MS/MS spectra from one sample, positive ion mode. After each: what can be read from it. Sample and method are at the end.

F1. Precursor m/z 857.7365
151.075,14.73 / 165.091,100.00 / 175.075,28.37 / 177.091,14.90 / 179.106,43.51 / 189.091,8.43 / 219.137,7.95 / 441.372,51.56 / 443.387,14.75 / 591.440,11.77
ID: No confident match or formula. Eluted at 1979 s.

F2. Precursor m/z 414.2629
97.064,0.91 / 109.064,0.87 / 200.070,0.84 / 216.065,27.34 C12H10NO3+ / 230.081,1.28 C13H12NO3+ / 396.252,10.79 C25H34NO3+ / 414.263,100.00 precursor
ID: C25H36NO4+; most likely C25H35NO4 as [M+H]+. No structure assigned. Confidence 0.99. Eluted at 1957 s.
Candidates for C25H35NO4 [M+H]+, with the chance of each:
  CCC(C)CC(C)CCC1CCCC(c2c(O)c(-c3ccc(O)cc3)c[nH]c2=O)O1 (0.21)
  CCC(C)CC(C)CCC1CCCC(c2c(O)c(-c3ccccc3)cn(O)c2=O)O1 (in silico) (0.04)
  other (0.75)

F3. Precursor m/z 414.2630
97.064,1.08 C6H9O+ / 109.064,1.20 C7H9O+ / 216.065,26.54 C12H10NO3+ / 230.081,1.22 C13H12NO3+ / 258.112,0.82 / 396.252,10.55 C25H34NO3+ / 414.263,100.00 precursor
ID: C25H36NO4+; most likely C25H35NO4 as [M+H]+. No structure assigned. Confidence 0.99. Eluted at 1884 s.
Candidates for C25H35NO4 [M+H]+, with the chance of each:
  CCC(C)CC(C)CCC1CCCC(c2c(O)c(-c3ccc(O)cc3)c[nH]c2=O)O1 (0.21)
  CCC(C)CC(C)CCC1CCCC(c2c(O)c(-c3ccccc3)cn(O)c2=O)O1 (in silico) (0.04)
  other (0.75)

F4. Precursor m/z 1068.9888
95.085,24.15 C7H11+ / 97.101,18.60 C7H13+ / 109.101,19.60 C8H13+ / 123.117,15.39 C9H15+ / 349.346,22.02 C24H45O+ / 685.611,100.00 C45H81O4+ / 769.708,15.05 C51H93O4+ / 771.720,40.67 C51H95O4+ / 797.738,9.90 C53H97O4+ / 1050.869,13.36
ID: C69H130NO6+; most likely C69H126O6 as [M+NH4]+. No structure assigned. Likely class: Glycerolipids. Confidence 0.97. Eluted at 1920 s.

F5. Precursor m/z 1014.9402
95.085,22.95 C7H11+ / 97.101,16.97 C7H13+ / 109.101,25.29 C8H13+ / 121.101,18.47 C9H13+ / 123.116,15.49 C9H15+ / 659.595,16.82 C43H79O4+ / 715.661,44.53 / 717.671,23.13 C47H89O4+ / 743.687,20.04 C49H91O4+ / 1014.935,100.00 precursor
ID: [M+NH4]+ of TG 62:3, C65H120O6 (rule-based lipid annotation). Only the total of carbons and double bonds is known. Eluted at 1872 s.

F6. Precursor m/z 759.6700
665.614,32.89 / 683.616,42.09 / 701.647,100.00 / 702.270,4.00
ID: Not annotated. Eluted at 1887 s.

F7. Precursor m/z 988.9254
95.085,24.30 C7H11+ / 109.101,18.31 C8H13+ / 265.252,16.10 C18H33O+ / 603.533,61.43 C39H71O4+ / 662.679,100.00 C44H88NO2+ / 675.627,18.19 C44H83O4+ / 687.627,18.60 C45H83O4+ / 689.642,88.33 C45H85O4+ / 691.659,32.57 C45H87O4+ / 970.989,20.87
ID: The ion is C63H122NO6+. Likely class: Glycerolipids. Confidence 0.96. Eluted at 1887 s.

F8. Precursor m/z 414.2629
97.064,1.04 / 109.064,0.98 / 200.071,0.84 / 216.065,26.37 C12H10NO3+ / 230.081,1.39 C13H12NO3+ / 396.253,10.85 C25H34NO3+ / 414.263,100.00 precursor
ID: C25H36NO4+; most likely C25H35NO4 as [M+H]+. No structure assigned. Confidence 0.99. Eluted at 1967 s.
Candidates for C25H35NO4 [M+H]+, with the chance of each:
  CCC(C)CC(C)CCC1CCCC(c2c(O)c(-c3ccc(O)cc3)c[nH]c2=O)O1 (0.21)
  CCC(C)CC(C)CCC1CCCC(c2c(O)c(-c3ccccc3)cn(O)c2=O)O1 (in silico) (0.04)
  other (0.75)

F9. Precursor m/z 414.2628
97.064,0.93 / 109.064,1.13 C7H9O+ / 200.070,0.83 / 216.065,26.86 C12H10NO3+ / 230.081,1.21 C13H12NO3+ / 396.252,10.61 C25H34NO3+ / 414.263,100.00 precursor
ID: C25H36NO4+; most likely C25H35NO4 as [M+H]+. No structure assigned. Confidence 0.99. Eluted at 1874 s.
Candidates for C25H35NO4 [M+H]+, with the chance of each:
  CCC(C)CC(C)CCC1CCCC(c2c(O)c(-c3ccc(O)cc3)c[nH]c2=O)O1 (0.21)
  CCC(C)CC(C)CCC1CCCC(c2c(O)c(-c3ccccc3)cn(O)c2=O)O1 (in silico) (0.04)
  other (0.75)

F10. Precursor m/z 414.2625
97.064,0.95 / 109.064,1.12 C7H9O+ / 200.070,0.87 / 216.065,27.69 C12H10NO3+ / 230.081,1.15 C13H12NO3+ / 396.252,10.92 C25H34NO3+ / 414.263,100.00 precursor
ID: C25H36NO4+; most likely C25H35NO4 as [M+H]+. No structure assigned. Confidence 0.99. Eluted at 2010 s.
Candidates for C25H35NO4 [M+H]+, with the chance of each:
  CCC(C)CC(C)CCC1CCCC(c2c(O)c(-c3ccc(O)cc3)c[nH]c2=O)O1 (0.21)
  CCC(C)CC(C)CCC1CCCC(c2c(O)c(-c3ccccc3)cn(O)c2=O)O1 (in silico) (0.04)
  other (0.75)

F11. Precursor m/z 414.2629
97.064,1.33 / 109.064,1.48 / 200.070,1.40 / 216.065,38.77 C12H10NO3+ / 230.081,1.98 C13H12NO3+ / 242.117,1.19 / 258.112,1.30 / 396.252,11.11 C25H34NO3+ / 414.263,100.00 precursor
ID: C25H36NO4+; most likely C25H35NO4 as [M+H]+. No structure assigned. Confidence 0.99. Eluted at 1894 s.
Candidates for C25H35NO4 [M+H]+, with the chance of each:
  CCC(C)CC(C)CCC1CCCC(c2c(O)c(-c3ccc(O)cc3)c[nH]c2=O)O1 (0.21)
  CCC(C)CC(C)CCC1CCCC(c2c(O)c(-c3ccccc3)cn(O)c2=O)O1 (in silico) (0.04)
  other (0.75)

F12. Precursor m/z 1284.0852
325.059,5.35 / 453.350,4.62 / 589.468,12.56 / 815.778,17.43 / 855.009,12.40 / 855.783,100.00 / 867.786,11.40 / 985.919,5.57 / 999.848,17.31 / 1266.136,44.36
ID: Not annotated. Eluted at 2024 s.

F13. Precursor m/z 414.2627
97.064,0.98 / 109.064,1.01 / 216.065,26.42 C12H10NO3+ / 230.081,1.16 C13H12NO3+ / 396.252,11.16 C25H34NO3+ / 414.263,100.00 precursor
ID: C25H36NO4+; most likely C25H35NO4 as [M+H]+. No structure assigned. Confidence 0.99. Eluted at 1978 s.
Candidates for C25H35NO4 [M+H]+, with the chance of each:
  CCC(C)CC(C)CCC1CCCC(c2c(O)c(-c3ccc(O)cc3)c[nH]c2=O)O1 (0.21)
  CCC(C)CC(C)CCC1CCCC(c2c(O)c(-c3ccccc3)cn(O)c2=O)O1 (in silico) (0.04)
  other (0.75)

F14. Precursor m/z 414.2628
97.064,0.96 / 216.065,27.64 C12H10NO3+ / 230.081,1.33 C13H12NO3+ / 396.252,11.55 C25H34NO3+ / 414.263,100.00 precursor
ID: C25H36NO4+; most likely C25H35NO4 as [M+H]+. No structure assigned. Confidence 0.99. Eluted at 1946 s.
Candidates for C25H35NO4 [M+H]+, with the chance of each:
  CCC(C)CC(C)CCC1CCCC(c2c(O)c(-c3ccc(O)cc3)c[nH]c2=O)O1 (0.21)
  CCC(C)CC(C)CCC1CCCC(c2c(O)c(-c3ccccc3)cn(O)c2=O)O1 (in silico) (0.04)
  other (0.75)

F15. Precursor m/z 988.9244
95.085,26.39 C7H11+ / 109.101,20.42 C8H13+ / 265.252,16.69 C18H33O+ / 577.518,20.84 C37H69O4+ / 603.534,27.44 C39H71O4+ / 605.549,20.72 C39H73O4+ / 661.612,34.79 C43H81O4+ / 675.626,17.99 C44H83O4+ / 689.642,100.00 C45H85O4+ / 715.659,38.53 C47H87O4+
ID: Level 3: TG 60:2 | C63H118O6 | [M+NH4]+. Eluted at 1867 s.

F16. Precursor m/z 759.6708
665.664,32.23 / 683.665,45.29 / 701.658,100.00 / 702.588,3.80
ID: Not annotated. Eluted at 1990 s.

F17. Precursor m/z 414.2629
97.064,0.97 / 200.070,0.90 / 216.065,27.93 C12H10NO3+ / 230.081,1.39 C13H12NO3+ / 396.252,11.40 C25H34NO3+ / 414.263,100.00 precursor
ID: C25H36NO4+; most likely C25H35NO4 as [M+H]+. No structure assigned. Confidence 0.99. Eluted at 2031 s.
Candidates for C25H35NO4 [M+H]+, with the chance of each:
  CCC(C)CC(C)CCC1CCCC(c2c(O)c(-c3ccc(O)cc3)c[nH]c2=O)O1 (0.21)
  CCC(C)CC(C)CCC1CCCC(c2c(O)c(-c3ccccc3)cn(O)c2=O)O1 (in silico) (0.04)
  other (0.75)

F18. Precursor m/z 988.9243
95.085,16.02 C7H11+ / 97.101,8.98 C7H13+ / 109.101,11.61 C8H13+ / 111.116,6.52 C8H15+ / 121.101,8.67 C9H13+ / 135.117,8.94 C10H15+ / 247.241,6.37 C18H31+ / 265.252,17.60 C18H33O+ / 603.533,54.00 C39H71O4+ / 689.642,100.00 C45H85O4+
ID: Lipid: TG 60:2 (C63H118O6, [M+NH4]+). Eluted at 1877 s.

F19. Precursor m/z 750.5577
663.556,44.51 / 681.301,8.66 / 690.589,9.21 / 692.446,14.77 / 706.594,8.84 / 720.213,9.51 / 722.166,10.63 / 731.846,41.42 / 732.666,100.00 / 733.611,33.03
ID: Unknown. Eluted at 2001 s.

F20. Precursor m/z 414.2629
109.064,1.09 / 216.065,27.34 C12H10NO3+ / 230.080,1.07 / 396.252,10.50 C25H34NO3+ / 414.263,100.00 precursor
ID: C25H36NO4+; most likely C25H35NO4 as [M+H]+. No structure assigned. Confidence 0.99. Eluted at 2002 s.
Candidates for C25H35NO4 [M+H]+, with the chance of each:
  CCC(C)CC(C)CCC1CCCC(c2c(O)c(-c3ccc(O)cc3)c[nH]c2=O)O1 (0.21)
  CCC(C)CC(C)CCC1CCCC(c2c(O)c(-c3ccccc3)cn(O)c2=O)O1 (in silico) (0.04)
  other (0.75)

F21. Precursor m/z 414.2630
97.064,0.90 / 200.070,0.93 / 216.065,28.27 C12H10NO3+ / 230.081,1.34 C13H12NO3+ / 396.252,10.57 C25H34NO3+ / 414.263,100.00 precursor
ID: C25H36NO4+; most likely C25H35NO4 as [M+H]+. No structure assigned. Confidence 0.99. Eluted at 2019 s.
Candidates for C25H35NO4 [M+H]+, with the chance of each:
  CCC(C)CC(C)CCC1CCCC(c2c(O)c(-c3ccc(O)cc3)c[nH]c2=O)O1 (0.21)
  CCC(C)CC(C)CCC1CCCC(c2c(O)c(-c3ccccc3)cn(O)c2=O)O1 (in silico) (0.04)
  other (0.75)

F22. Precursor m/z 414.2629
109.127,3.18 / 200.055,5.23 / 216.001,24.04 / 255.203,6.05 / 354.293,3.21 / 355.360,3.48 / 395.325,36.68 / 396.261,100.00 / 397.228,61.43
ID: Unknown. Eluted at 2003 s.

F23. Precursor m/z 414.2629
97.064,1.05 / 109.064,0.96 / 216.065,27.37 C12H10NO3+ / 230.081,1.14 C13H12NO3+ / 396.252,10.83 C25H34NO3+ / 414.263,100.00 precursor
ID: C25H36NO4+; most likely C25H35NO4 as [M+H]+. No structure assigned. Confidence 0.99. Eluted at 1910 s.
Candidates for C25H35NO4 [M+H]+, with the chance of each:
  CCC(C)CC(C)CCC1CCCC(c2c(O)c(-c3ccc(O)cc3)c[nH]c2=O)O1 (0.21)
  CCC(C)CC(C)CCC1CCCC(c2c(O)c(-c3ccccc3)cn(O)c2=O)O1 (in silico) (0.04)
  other (0.75)

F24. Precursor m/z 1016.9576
95.085,57.55 C7H11+ / 97.101,20.57 C7H13+ / 109.101,33.82 C8H13+ / 121.101,21.63 C9H13+ / 135.117,22.81 C10H15+ / 631.560,21.74 / 689.644,36.20 C45H85O4+ / 717.676,100.00 C47H89O4+ / 743.693,30.31 / 998.905,28.81
ID: triacylglycerol; TG 62:2; C65H122O6; [M+NH4]+. Only the total of carbons and double bonds is known. Eluted at 1931 s.

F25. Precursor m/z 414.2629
97.064,1.06 / 109.064,1.22 C7H9O+ / 216.065,27.25 C12H10NO3+ / 230.080,1.17 C13H12NO3+ / 396.252,10.69 C25H34NO3+ / 414.263,100.00 precursor
ID: C25H36NO4+; most likely C25H35NO4 as [M+H]+. No structure assigned. Confidence 0.99. Eluted at 1923 s.
Candidates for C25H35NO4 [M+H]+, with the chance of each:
  CCC(C)CC(C)CCC1CCCC(c2c(O)c(-c3ccc(O)cc3)c[nH]c2=O)O1 (0.21)
  CCC(C)CC(C)CCC1CCCC(c2c(O)c(-c3ccccc3)cn(O)c2=O)O1 (in silico) (0.04)
  other (0.75)

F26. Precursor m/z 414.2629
97.064,0.91 / 216.065,26.88 C12H10NO3+ / 230.080,1.25 C13H12NO3+ / 396.252,10.41 C25H34NO3+ / 414.263,100.00 precursor
ID: C25H36NO4+; most likely C25H35NO4 as [M+H]+. No structure assigned. Confidence 0.99. Eluted at 1990 s.
Candidates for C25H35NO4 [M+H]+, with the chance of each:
  CCC(C)CC(C)CCC1CCCC(c2c(O)c(-c3ccc(O)cc3)c[nH]c2=O)O1 (0.21)
  CCC(C)CC(C)CCC1CCCC(c2c(O)c(-c3ccccc3)cn(O)c2=O)O1 (in silico) (0.04)
  other (0.75)

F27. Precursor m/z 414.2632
200.070,0.90 / 216.065,27.44 C12H10NO3+ / 230.081,1.44 C13H12NO3+ / 396.252,10.85 C25H34NO3+ / 414.263,100.00 precursor
ID: C25H36NO4+; most likely C25H35NO4 as [M+H]+. No structure assigned. Confidence 0.99. Eluted at 1934 s.
Candidates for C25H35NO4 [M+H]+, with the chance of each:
  CCC(C)CC(C)CCC1CCCC(c2c(O)c(-c3ccc(O)cc3)c[nH]c2=O)O1 (0.21)
  CCC(C)CC(C)CCC1CCCC(c2c(O)c(-c3ccccc3)cn(O)c2=O)O1 (in silico) (0.04)
  other (0.75)

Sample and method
Source given for the study: soil microbial community
Acquired on: LTQ Orbitrap Velos Pro
Preparation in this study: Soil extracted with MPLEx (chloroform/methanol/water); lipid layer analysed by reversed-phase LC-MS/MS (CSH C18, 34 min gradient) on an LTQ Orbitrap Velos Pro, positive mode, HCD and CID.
Time: 20 min after wet-up
Treatment: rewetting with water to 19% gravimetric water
Material: arid grassland soil
Method: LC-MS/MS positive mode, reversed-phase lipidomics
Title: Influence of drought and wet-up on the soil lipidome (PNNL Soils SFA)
